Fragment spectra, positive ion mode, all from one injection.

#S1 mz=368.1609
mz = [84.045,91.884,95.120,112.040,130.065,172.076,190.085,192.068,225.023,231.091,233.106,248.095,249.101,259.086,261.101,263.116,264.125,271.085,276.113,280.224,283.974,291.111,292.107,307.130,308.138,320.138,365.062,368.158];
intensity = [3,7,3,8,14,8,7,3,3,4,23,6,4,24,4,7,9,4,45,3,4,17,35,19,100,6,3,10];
label = ["","","","C5H6NO2+","C9H8N+","C11H10NO+","C11H12NO2+","","","C16H11N2+","C16H13N2+","","","C17H11N2O+","C17H13N2O+","C17H15N2O+","","","C17H14N3O+ loss of C3H8O3","","","C18H15N2O2+ loss of C2H7NO2","C17H14N3O2+ loss of C3H8O2","","C18H18N3O2+ loss of C2H4O2","C19H18N3O2+ loss of CH4O2","","C20H22N3O4+ (precursor)"]
Result: Ion C20H22N3O4+, likely [M+H]+ of C20H21N3O4; structure open. Retention time: 31.6 min.

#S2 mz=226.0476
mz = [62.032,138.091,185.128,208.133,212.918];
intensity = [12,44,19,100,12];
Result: Unassigned. Retention time: 29.3 min.

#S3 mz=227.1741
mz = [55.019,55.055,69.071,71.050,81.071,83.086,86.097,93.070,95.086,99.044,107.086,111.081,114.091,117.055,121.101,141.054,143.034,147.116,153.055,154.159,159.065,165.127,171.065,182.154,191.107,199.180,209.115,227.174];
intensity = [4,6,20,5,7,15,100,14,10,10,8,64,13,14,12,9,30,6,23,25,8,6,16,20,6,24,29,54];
label = ["C3H3O+","C4H7+","C5H9+","C4H7O+","C6H9+","C6H11+","C5H12N+","C7H9+","C7H11+","C5H7O2+","C8H11+","C7H11O+","C6H12NO+","","C9H13+","","","C11H15+ loss of CH8N2O2","","C10H20N+ loss of C2H3NO2","","C11H17O+ loss of CH6N2O","","C11H20NO+ loss of CH3NO","","C11H23N2O+ loss of CO","","C12H23N2O2+ (precursor)"]
Result: Ion C12H23N2O2+, likely [M+H]+ of C12H22N2O2; structure open. Retention time: 28.7 min.
Candidates for C12H22N2O2 [M+H]+, with the chance of each: 0.16 Cyclo(L-leucyl-leucyl), CC(C)CC1NC(=O)C(CC(C)C)NC1=O | 0.07 Cyclo-(Leu-Ile), CCC(C)C1N=C(O)C(CC(C)C)N=C1O | 0.03 cyclo(L-isoleucyl-isoleucyl), CCC(C)C1NC(=O)C(C(C)CC)NC1=O | 0.74 none of these

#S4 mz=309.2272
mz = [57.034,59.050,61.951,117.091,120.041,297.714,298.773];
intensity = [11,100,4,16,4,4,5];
label = ["C3H5O+","C3H7O+","","C6H13O2+","","",""]
Result: Ion C15H33O6+, likely [M+H]+ of C15H32O6; structure open. Class: Organooxygen compounds. Retention time: 30.8 min.
Candidates for C15H32O6 [M+H]+, with the chance of each: 0.28 PPG (5), CC(O)COC(C)COC(C)COC(C)COC(C)CO | 0.08 CC(O)COCC(C)OC(C)COCC(C)OC(C)CO | 0.04 CC(O)COC(C)COCC(C)OCC(C)OCC(C)O | 0.03 OCCCOCCCOCCCOCCCOCCCO | 0.57 none of these

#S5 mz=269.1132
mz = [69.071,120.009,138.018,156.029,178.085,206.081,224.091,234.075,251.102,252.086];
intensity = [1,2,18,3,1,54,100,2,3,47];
label = ["","","C6H4NO3+","","","C11H12NO3+ loss of CH5NO2","C11H14NO4+ loss of CH3NO","","","C12H14NO5+ loss of NH3"]
Result: Ion C12H17N2O5+, likely [M+H]+ of C12H16N2O5; structure open. Retention time: 29.2 min.

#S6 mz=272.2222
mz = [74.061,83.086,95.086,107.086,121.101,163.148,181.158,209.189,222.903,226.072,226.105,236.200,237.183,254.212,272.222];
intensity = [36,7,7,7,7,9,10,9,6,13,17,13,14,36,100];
label = ["C3H8NO+","C6H11+","C7H11+","C8H11+","C9H13+","C12H19+","C12H21O+ loss of C3H9NO2","C14H25O+ loss of CH5NO2","","","","C15H26NO+ loss of 2 H2O","C15H25O2+ loss of H2O + NH3","C15H28NO2+ loss of H2O","C15H30NO3+ (precursor)"]
Result: Ion formula C15H30NO3+; adduct and structure open. Retention time: 31.6 min.

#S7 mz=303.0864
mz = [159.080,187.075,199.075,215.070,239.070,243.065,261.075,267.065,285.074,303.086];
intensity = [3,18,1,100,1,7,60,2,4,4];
label = ["","C12H11O2+","","C13H11O3+ loss of C3H4O3","","C14H11O4+ loss of C2H4O2","C14H13O5+ loss of C2H2O","","C16H13O5+ loss of H2O","C16H15O6+ (precursor)"]
Result: Ion C16H15O6+, likely [M+H]+ of C16H14O6; structure open. Retention time: 29.5 min.

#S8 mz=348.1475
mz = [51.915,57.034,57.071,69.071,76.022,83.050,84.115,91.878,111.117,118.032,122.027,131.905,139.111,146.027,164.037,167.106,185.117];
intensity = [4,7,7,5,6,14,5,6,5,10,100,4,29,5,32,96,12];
label = ["","C3H5O+","C4H9+","C5H9+","C2H6NS+","C5H7O+","","","C8H15+","C4H8NOS+","C3H8NO2S+","","C9H15O+","C5H8NO2S+","C5H10NO3S+","C10H15O2+","C10H17O3+"]
Result: Ion C15H26NO6S+, likely [M+H]+ of C15H25NO6S; structure open. Class: Carboxylic acids and derivatives. Retention time: 31.3 min.

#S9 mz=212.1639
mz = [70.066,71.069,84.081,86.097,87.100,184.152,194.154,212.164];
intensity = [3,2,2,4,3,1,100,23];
label = ["","","","","","","C12H20NO+ loss of H2O","C12H22NO2+ (precursor)"]
Result: Ion C12H22NO2+, likely [M+H]+ of C12H21NO2; structure open. Retention time: 28.9 min.

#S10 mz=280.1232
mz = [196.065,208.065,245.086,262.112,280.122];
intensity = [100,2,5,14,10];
label = ["C7H10N5S+ loss of C5H8O","","C12H13N4S+ loss of H2O + NH3","C12H16N5S+ loss of H2O","C12H18N5OS+ (precursor)"]
Result: Ion C12H18N5OS+, likely [M+H]+ of C12H17N5OS; structure open. Retention time: 31.0 min.
Candidates for C12H17N5OS [M+H]+, with the chance of each: 0.19 CSc1nc(NCC=C(C)CO)c2c(ncn2C)n1 | 0.06 CSc1nc(NCC=C(C)CO)c2ncn(C)c2n1 (in silico) | 0.04 CSc1nc(N(C)CC=C(C)CO)c2[nH]cnc2n1 (in silico) | 0.71 none of these

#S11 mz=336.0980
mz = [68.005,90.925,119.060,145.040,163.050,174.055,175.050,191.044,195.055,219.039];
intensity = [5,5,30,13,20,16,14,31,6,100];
label = ["","","C7H7N2+","C8H5N2O+","C8H7N2O2+","C10H8NO2+","C9H7N2O2+","C9H7N2O3+","C12H7N2O+","C10H7N2O4+"]
Result: Ion C18H14N3O4+, likely [M+H]+ of C18H13N3O4; structure open. Retention time: 30.8 min.

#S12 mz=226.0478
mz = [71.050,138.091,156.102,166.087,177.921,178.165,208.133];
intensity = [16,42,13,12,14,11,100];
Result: No confident match or formula. Retention time: 29.2 min.

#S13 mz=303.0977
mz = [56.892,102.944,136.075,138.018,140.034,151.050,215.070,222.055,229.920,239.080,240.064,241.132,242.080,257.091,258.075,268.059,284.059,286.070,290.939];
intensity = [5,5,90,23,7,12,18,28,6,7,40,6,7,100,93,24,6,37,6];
label = ["","","C8H10NO+","C6H4NO3+","C6H6NO3+","C7H7N2O2+","C13H11O3+ loss of C2H4N2O2","C14H8NO2+ loss of CH7NO3","","C14H11N2O2+ loss of CH2O2 + H2O","C14H10NO3+ loss of CH5NO2","","C14H12NO3+ loss of CH3NO2","C14H13N2O3+ loss of CH2O2","C14H12NO4+ loss of CH3NO","C15H10NO4+ loss of H2O + NH3","","C15H12NO5+ loss of NH3",""]
Result: Ion C15H15N2O5+, likely [M+H]+ of C15H14N2O5; structure open. Class: Carboxylic acids and derivatives. Retention time: 29.9 min.

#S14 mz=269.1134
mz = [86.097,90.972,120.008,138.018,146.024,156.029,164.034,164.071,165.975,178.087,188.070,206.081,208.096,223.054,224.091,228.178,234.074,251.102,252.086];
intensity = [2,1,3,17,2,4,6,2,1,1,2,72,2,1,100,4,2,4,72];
label = ["","","","C6H4NO3+","","C6H6NO4+","C8H6NO3+","","","","","C11H12NO3+ loss of CH5NO2","","","C11H14NO4+ loss of CH3NO","","","","C12H14NO5+ loss of NH3"]
Result: Ion C12H17N2O5+, likely [M+H]+ of C12H16N2O5; structure open. Retention time: 30.2 min.

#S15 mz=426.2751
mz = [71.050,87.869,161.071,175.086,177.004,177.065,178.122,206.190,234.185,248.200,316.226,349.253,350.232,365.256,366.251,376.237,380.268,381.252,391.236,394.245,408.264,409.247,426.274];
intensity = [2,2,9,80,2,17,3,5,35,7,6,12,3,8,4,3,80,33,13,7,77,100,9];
label = ["","","C9H9N2O+","C10H11N2O+","","C9H9N2O2+","","C14H24N+","C15H24NO+","C16H26NO+","C20H30NO2+","","","C24H33N2O+ loss of CH3NO2","","","C24H34N3O+ loss of CH2O2","C24H33N2O2+ loss of CH3NO","C25H31N2O2+ loss of H2O + NH3","C24H32N3O2+ loss of CH4O","C25H34N3O2+ loss of H2O","C25H33N2O3+ loss of NH3","C25H36N3O3+ (precursor)"]
Result: Ion formula C25H36N3O3+; adduct and structure open. Retention time: 29.1 min.

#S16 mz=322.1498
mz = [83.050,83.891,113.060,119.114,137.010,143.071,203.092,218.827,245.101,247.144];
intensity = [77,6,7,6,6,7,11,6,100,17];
label = ["C5H7O+","","C6H9O2+","","","C7H11O3+","C9H15O5+","","C11H17O6+ loss of C2H7NO2",""]
Result: Ion C13H24NO8+, likely [M+NH4]+ of C13H20O8; structure open. Class: Carboxylic acids and derivatives. Retention time: 30.1 min.
Candidates for C13H20O8 [M+NH4]+, with the chance of each: 0.48 Pentaerythritol tetraacetate, CC(=O)OCC(COC(C)=O)(COC(C)=O)COC(C)=O | 0.04 methyl 4-acetyloxy-3,3-bis(acetyloxymethyl)butanoate, COC(=O)CC(COC(C)=O)(COC(C)=O)COC(C)=O | 0.48 none of these

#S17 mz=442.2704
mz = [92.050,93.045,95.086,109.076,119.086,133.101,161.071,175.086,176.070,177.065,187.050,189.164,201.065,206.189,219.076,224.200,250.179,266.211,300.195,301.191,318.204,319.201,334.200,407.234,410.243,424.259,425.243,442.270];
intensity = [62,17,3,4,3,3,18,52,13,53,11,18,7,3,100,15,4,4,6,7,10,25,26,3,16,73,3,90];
label = ["C6H6N+","C5H5N2+","","","","","C9H9N2O+","C10H11N2O+","C10H10NO2+","C9H9N2O2+","C10H7N2O2+","C14H21+","C11H9N2O2+","","C11H11N2O3+","C14H26NO+","C15H24NO2+","C16H28NO2+","C19H26NO2+","C18H25N2O2+","C19H28NO3+","C18H27N2O3+","C19H28NO4+","","C24H32N3O3+ loss of CH4O","C25H34N3O3+ loss of H2O","","C25H36N3O4+ (precursor)"]
Result: Ion formula C25H36N3O4+; adduct and structure open. Class: Prenol lipids. Retention time: 29.3 min.

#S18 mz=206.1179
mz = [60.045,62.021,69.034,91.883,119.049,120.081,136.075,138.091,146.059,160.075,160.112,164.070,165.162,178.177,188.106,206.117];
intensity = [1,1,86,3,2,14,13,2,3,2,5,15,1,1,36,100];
label = ["","","C4H5O+","","","C8H10N+ loss of C4H6O2","C8H10NO+ loss of C4H6O","","","","C11H14N+ loss of CH2O2","C9H10NO2+ loss of C3H6","","","C12H14NO+ loss of H2O","C12H16NO2+ (precursor)"]
Result: Ion C12H16NO2+, likely [M+H]+ of C12H15NO2; structure open. Retention time: 30.0 min.
Candidates for C12H15NO2 [M+H]+, with the chance of each: 0.12 N-[4-(2-hydroxyethyl)phenyl]cyclopropanecarboxamide, O=C(Nc1ccc(CCO)cc1)C1CC1 | 0.12 N-[4-(2-hydroxyethyl)phenyl]but-2-enamide, CC=CC(=O)Nc1ccc(CCO)cc1 | 0.76 none of these

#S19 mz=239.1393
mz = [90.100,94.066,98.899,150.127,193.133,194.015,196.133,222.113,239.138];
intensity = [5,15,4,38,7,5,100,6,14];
label = ["","C6H8N+","","C10H16N+ loss of C2H3NO3","C11H17N2O+ loss of CH2O2","","C11H18NO2+ loss of HNCO","C12H16NO3+ loss of NH3","C12H19N2O3+ (precursor)"]
Result: Formula only (level 4): C12H18N2O3, [M+H]+. Retention time: 30.8 min.

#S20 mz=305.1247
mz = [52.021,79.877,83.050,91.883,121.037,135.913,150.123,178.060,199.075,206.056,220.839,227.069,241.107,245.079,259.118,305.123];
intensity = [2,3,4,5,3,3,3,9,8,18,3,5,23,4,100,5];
label = ["","","","","","","","C8H8N3O2+","","C9H8N3O3+ loss of C5H9NO","","","C13H13N4O+ loss of CH2O2 + H2O","","C13H15N4O2+ loss of CH2O2","C14H17N4O4+ (precursor)"]
Result: Ion C14H17N4O4+, likely [M+H]+ of C14H16N4O4; structure open. Class: Carboxylic acids and derivatives. Retention time: 29.9 min.
Candidates for C14H16N4O4 [M+H]+, with the chance of each: 0.10 Cc1nc2ccc(C(=O)NC(C(=O)O)C(C)C)nc2c(=O)[nH]1 (in silico) | 0.90 none of these

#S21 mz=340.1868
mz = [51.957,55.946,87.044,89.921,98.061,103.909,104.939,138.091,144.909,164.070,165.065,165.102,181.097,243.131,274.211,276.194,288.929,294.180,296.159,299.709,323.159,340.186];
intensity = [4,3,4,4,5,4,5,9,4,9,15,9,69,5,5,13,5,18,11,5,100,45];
label = ["","","","","C5H8NO+","","","C8H12NO+","","C9H10NO2+","C8H9N2O2+","C9H13N2O+","C9H13N2O2+","C11H19N2O4+ loss of C5H7NO","","","","C15H24N3O3+ loss of CH2O2","C14H22N3O4+ loss of C2H4O","","C16H23N2O5+ loss of NH3","C16H26N3O5+ (precursor)"]
Result: Ion formula C16H26N3O5+; adduct and structure open. Retention time: 30.0 min.

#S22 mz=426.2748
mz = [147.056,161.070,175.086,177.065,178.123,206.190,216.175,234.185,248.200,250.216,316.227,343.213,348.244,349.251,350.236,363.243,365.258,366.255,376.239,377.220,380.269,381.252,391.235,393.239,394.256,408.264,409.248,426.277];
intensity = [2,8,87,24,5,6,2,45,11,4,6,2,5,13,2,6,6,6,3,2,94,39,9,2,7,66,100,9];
label = ["","C9H9N2O+","C10H11N2O+","C9H9N2O2+","C11H16NO+","C14H24N+","","C15H24NO+","C16H26NO+","C16H28NO+","C20H30NO2+","","C23H30N3+ loss of C2H6O3","","","C24H31N2O+ loss of CH5NO2","C24H33N2O+ loss of CH3NO2","C23H32N3O+ loss of C2H4O2","","","C24H34N3O+ loss of CH2O2","C24H33N2O2+ loss of CH3NO","C25H31N2O2+ loss of H2O + NH3","","","C25H34N3O2+ loss of H2O","C25H33N2O3+ loss of NH3","C25H36N3O3+ (precursor)"]
Result: Ion formula C25H36N3O3+; adduct and structure open. Retention time: 30.5 min.

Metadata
Sample origin: Streptomyces coelicolor
MS platform: Diones UltiMate 3000
Preparation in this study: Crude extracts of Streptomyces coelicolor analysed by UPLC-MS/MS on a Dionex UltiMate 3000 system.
Study: Streptomyces data August 2019
Repository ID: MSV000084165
